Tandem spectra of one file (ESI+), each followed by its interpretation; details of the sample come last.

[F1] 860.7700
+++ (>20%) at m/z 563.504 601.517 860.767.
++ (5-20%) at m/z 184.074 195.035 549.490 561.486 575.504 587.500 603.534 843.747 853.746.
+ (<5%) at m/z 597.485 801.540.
[M+NH4]+ of TG 51:3, C54H98O6 (rule-based lipid annotation). RT 545 s.

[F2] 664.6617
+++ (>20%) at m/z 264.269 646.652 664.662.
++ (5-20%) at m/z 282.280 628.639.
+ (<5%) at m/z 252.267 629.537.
Cer 18:1;O2/25:0, C43H85NO3, [M+H]+; ceramide by its class-specific fragments. RT 543 s.

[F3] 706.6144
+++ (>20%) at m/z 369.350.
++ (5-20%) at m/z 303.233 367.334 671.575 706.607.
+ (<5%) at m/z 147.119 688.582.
Lipid CE 20:4;O (C47H76O3, [M+NH4]+); chains and positions are not fixed. (p = 0.98). RT 554 s.

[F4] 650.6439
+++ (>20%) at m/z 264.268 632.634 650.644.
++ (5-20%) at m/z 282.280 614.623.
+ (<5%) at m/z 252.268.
Level 3: Cer 18:1;O2/24:0 | C42H83NO3 | [M+H]+. RT 536 s.

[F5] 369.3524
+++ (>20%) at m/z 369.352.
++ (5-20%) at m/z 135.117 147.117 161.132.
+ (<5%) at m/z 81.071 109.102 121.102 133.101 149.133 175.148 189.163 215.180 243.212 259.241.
Ion formula C27H45+; adduct and structure open. Class: Steroids and steroid derivatives. (p = 1.00) Co-elutes with F3, which gives this ion as a fragment: possibly formed in the source. RT 553 s.

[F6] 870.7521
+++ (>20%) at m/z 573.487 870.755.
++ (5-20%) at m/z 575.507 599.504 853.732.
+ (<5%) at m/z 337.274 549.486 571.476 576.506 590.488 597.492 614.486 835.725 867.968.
Lipid: TG 52:5 (C55H96O6, [M+NH4]+). Only the total of carbons and double bonds is known. RT 545 s.

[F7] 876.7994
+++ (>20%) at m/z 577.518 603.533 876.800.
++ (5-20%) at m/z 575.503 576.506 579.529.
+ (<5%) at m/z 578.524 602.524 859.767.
triacylglycerol; TG 52:2; C55H102O6; [M+NH4]+. Only the total of carbons and double bonds is known. RT 550 s.

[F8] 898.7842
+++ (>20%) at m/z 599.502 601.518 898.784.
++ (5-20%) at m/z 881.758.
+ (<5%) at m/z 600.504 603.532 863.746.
[M+NH4]+ of TG 54:5, C57H100O6 (rule-based lipid annotation). Only the total of carbons and double bonds is known. RT 542 s.

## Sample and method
Study organism: Homo sapiens/Rattus norvegicus
Study design: Plasma from obese breast cancer survivors in a clinical weight loss study (low carbohydrate or low fat diet) was profiled by LC-MS, alongside rat plasma and mammary fat pad tissue from a parallel weight loss model.
Method: QTOF positive mode
Study: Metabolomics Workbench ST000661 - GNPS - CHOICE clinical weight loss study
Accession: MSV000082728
